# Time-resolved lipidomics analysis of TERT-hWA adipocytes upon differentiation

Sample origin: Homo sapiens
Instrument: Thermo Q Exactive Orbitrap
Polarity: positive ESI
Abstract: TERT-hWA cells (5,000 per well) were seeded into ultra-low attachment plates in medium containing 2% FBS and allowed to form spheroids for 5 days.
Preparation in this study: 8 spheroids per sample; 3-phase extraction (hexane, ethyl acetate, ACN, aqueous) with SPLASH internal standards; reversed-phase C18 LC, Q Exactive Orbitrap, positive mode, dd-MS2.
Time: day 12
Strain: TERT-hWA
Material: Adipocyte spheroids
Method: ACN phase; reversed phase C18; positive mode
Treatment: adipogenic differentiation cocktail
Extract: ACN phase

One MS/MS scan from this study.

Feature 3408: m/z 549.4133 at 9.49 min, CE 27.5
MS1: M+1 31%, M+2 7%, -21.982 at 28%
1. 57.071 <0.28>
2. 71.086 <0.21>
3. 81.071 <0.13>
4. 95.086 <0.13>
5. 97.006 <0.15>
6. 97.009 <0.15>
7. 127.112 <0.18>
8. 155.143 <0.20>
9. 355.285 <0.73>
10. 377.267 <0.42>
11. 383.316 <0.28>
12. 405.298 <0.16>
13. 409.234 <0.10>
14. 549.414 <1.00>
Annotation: Likely formula C31H58O6 ([M+Na]+, ion C31H58NaO6+). (p = 0.96).
Peak formulas, by exact mass: 549.414: precursor; 405.298: C23H42NaO4+ loss of C8H16O2; 383.316: C23H43O4+ loss of C8H15NaO2; 377.267: C21H38NaO4+ loss of C10H20O2; 355.285: C21H39O4+ loss of C10H19NaO2; 155.143: C10H19O+; 127.112: C8H15O+; 95.086: C7H11+; 81.071: C6H9+; 71.086: C5H11+; 57.071: C4H9+
